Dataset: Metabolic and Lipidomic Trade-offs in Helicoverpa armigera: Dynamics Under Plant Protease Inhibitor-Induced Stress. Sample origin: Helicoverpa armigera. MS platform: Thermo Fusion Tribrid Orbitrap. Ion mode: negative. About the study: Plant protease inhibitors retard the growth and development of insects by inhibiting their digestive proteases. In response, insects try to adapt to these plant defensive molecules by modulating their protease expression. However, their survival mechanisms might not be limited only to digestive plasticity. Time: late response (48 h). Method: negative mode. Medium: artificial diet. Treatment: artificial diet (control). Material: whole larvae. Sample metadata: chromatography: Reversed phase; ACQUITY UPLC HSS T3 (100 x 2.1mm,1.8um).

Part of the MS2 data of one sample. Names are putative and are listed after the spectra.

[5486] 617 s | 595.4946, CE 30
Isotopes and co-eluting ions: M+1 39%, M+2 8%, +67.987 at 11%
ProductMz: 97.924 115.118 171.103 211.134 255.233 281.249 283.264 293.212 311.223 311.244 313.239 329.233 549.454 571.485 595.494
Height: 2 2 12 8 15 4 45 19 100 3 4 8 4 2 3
assignment: - - [C9H15O3-] [C12H19O3-] [C16H31O2-] [C18H33O2-] [C18H35O2-] [C18H29O3-] [C18H31O4-] - - [C18H33O5-] - - [C36H67O6- (precursor)]
[5495] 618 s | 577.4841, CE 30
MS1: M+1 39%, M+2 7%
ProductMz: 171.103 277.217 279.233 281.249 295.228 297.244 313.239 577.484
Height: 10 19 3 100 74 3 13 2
assignment: [C9H15O3-] [C18H29O2-] - [C18H33O2-] [C18H31O3-] - [C18H33O4-] [C36H65O5- (precursor)]
[5497] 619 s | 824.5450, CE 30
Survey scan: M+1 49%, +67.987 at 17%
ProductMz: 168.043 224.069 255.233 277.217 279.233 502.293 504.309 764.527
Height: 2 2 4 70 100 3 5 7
assignment: - - [C16H31O2-] [C18H29O2-] [C18H31O2-] - [C25H47NO7P-] [C43H75NO8P- (loss of C2H4O2)]
[5498] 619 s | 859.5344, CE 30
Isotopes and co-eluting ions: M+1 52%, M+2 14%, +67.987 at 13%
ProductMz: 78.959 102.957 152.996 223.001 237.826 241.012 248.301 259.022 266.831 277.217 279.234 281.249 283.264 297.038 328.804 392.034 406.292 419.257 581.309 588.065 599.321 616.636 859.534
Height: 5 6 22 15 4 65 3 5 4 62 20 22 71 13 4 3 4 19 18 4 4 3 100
assignment: [O3P-] - [C3H6O5P-] [C6H8O7P-] - [C6H10O8P-] - [C6H12O9P-] - [C18H29O2-] [C18H31O2-] [C18H33O2-] [C18H35O2-] [C9H14O9P-] - - - - [C27H50O11P-] - [C27H52O12P-] - [C45H80O13P- (precursor)]
[5499] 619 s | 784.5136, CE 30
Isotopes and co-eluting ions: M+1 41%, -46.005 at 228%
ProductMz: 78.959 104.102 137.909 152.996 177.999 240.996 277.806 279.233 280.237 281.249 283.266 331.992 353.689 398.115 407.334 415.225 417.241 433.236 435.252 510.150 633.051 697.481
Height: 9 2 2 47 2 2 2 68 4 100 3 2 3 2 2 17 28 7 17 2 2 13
assignment: [O3P-] - - [C3H6O5P-] - - - [C18H31O2-] - [C18H33O2-] - - - - - [C21H36O6P-] - [C21H38O7P-] [C21H40O7P-] - - [C39H70O8P- (loss of C3H5NO2)]
[5501] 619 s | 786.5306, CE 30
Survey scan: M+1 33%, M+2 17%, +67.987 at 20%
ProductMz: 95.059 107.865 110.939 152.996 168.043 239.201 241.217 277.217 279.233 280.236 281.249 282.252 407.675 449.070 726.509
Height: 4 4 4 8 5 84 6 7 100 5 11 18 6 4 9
assignment: - - - [C3H6O5P-] [C4H11NO4P-] [C15H27O2-] [C15H29O2-] [C18H29O2-] [C18H31O2-] - [C18H33O2-] - - - [C40H73NO8P- (loss of C2H4O2)]
[5506] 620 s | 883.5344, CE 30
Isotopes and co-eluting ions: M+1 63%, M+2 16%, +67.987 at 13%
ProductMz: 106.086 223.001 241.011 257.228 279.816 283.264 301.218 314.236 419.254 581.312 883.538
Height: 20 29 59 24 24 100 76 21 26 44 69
assignment: - [C6H8O7P-] [C6H10O8P-] [C19H29-] - [C18H35O2-] [C20H29O2-] - - [C27H50O11P-] [C47H80O13P- (precursor)]
[5507] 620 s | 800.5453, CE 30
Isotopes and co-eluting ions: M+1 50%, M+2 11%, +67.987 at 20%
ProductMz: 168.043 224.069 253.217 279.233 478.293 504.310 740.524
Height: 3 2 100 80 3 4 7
assignment: - - [C16H29O2-] [C18H31O2-] - - [C41H75NO8P- (loss of C2H4O2)]
[5512] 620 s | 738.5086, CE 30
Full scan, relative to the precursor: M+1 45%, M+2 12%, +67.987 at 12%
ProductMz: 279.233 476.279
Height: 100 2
assignment: [C18H31O2-] -
[5514] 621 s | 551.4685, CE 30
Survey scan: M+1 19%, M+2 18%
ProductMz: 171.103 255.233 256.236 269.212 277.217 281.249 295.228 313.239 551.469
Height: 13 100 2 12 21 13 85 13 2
assignment: [C9H15O3-] [C16H31O2-] - [C16H29O3-] [C18H29O2-] [C18H33O2-] [C18H31O3-] [C18H33O4-] [C34H63O5- (precursor)]
[5520] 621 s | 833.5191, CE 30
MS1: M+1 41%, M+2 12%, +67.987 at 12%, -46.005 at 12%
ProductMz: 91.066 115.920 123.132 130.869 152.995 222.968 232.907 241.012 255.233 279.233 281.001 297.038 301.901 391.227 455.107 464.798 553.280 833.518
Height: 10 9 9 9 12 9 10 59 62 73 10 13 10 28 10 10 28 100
assignment: - - - - [C3H6O5P-] - - [C6H10O8P-] [C16H31O2-] [C18H31O2-] - [C9H14O9P-] - - - - [C25H46O11P-] [C43H78O13P- (precursor)]
[5523] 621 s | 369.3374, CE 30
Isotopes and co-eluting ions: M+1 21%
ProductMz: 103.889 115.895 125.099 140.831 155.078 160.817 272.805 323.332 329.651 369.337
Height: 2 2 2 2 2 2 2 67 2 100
assignment: - - - - - - - [C22H43O- (loss of CH2O2)] - [C23H45O3- (precursor)]
[5525] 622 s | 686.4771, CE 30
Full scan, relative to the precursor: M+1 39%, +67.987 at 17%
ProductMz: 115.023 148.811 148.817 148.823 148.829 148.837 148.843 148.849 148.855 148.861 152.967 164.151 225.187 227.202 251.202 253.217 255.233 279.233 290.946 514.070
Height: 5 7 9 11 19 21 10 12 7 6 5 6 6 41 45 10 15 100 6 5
assignment: - - - - - - - - - - - - [C14H25O2-] [C14H27O2-] [C16H27O2-] [C16H29O2-] [C16H31O2-] [C18H31O2-] - -
[5528] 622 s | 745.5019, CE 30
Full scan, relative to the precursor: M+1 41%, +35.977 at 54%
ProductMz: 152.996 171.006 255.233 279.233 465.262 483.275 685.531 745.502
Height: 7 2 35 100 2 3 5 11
assignment: [C3H6O5P-] - [C16H31O2-] [C18H31O2-] - - - [C40H74O10P- (precursor)]
[5533] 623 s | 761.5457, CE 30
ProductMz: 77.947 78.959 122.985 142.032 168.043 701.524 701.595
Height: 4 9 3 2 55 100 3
assignment: - [O3P-] - - [C4H11NO4P-] [C38H74N2O7P- (loss of C2H4O2)] -
[5536] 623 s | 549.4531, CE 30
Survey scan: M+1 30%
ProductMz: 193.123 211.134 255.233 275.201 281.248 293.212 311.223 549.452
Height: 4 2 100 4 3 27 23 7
assignment: [C12H17O2-] - [C16H31O2-] [C18H27O2-] - [C18H29O3-] [C18H31O4-] [C34H61O5- (precursor)]
[5545] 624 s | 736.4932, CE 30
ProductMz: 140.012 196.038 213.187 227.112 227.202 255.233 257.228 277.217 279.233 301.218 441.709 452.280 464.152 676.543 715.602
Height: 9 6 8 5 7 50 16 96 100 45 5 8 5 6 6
assignment: [C2H7NO4P-] [C5H11NO5P-] [C13H25O2-] - [C14H27O2-] [C16H31O2-] [C19H29-] [C18H29O2-] [C18H31O2-] [C20H29O2-] - [C21H43NO7P-] - - -
[5548] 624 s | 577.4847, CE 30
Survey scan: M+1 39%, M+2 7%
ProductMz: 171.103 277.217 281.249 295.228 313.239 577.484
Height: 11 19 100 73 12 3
assignment: [C9H15O3-] [C18H29O2-] [C18H33O2-] [C18H31O3-] [C18H33O4-] [C36H65O5- (precursor)]

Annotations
5486 (595.4946): The ion is C36H67O6-.
5495 (577.4841): The ion is C36H65O5-. Likely class: Fatty Acyls.
5497 (824.5450): [M+HCOO]- of PC 18:2_18:3, C44H78NO8P (rule-based lipid annotation).
5498 (859.5344): Lipid: PI 18:0_18:3 (C45H81O13P, [M-H]-). Double-bond positions are not determined.
5499 (784.5136): Level 3: PS 18:1_18:2 | C42H76NO10P | [M-H]-.
5501 (786.5306): [M+HCOO]- of PC 15:1_18:2, C41H76NO8P (rule-based lipid annotation).
5506 (883.5344): Fragments are those of a phosphatidylinositol. Mass fits PI 18:0_20:5, C47H81O13P, as [M-H]-. Double-bond positions are not determined.
5507 (800.5453): phosphatidylcholine; PC 16:1_18:2; C42H78NO8P; [M+HCOO]-.
5512 (738.5086): Likely formula C41H74NO8P ([M-H]-, ion C41H73NO8P-). Likely class: Glycerophospholipids.
5514 (551.4685): The ion is C34H63O5-.
5520 (833.5191): phosphatidylinositol; PI 16:0_18:2; C43H79O13P; [M-H]-. Chain lengths come from the fragments; sn-positions and double-bond positions are open.
5523 (369.3374): The ion is C23H45O3-.
5525 (686.4771): Likely formula C37H70NO8P ([M-H]-, ion C37H69NO8P-). (p = 0.93)
5528 (745.5019): Fragments are those of a phosphatidylglycerol (or its isomer BMP). Mass fits PG 16:0_18:2, C40H75O10P, as [M-H]-.
5533 (761.5457): Likely formula C39H77N2O7P ([M+HCOO]-, ion C40H78N2O9P-).
5536 (549.4531): The ion is C34H61O5-.
5545 (736.4932): phosphatidylethanolamine; PE 36:5; C41H72NO8P; [M-H]-.
5548 (577.4847): The ion is C36H65O5-.
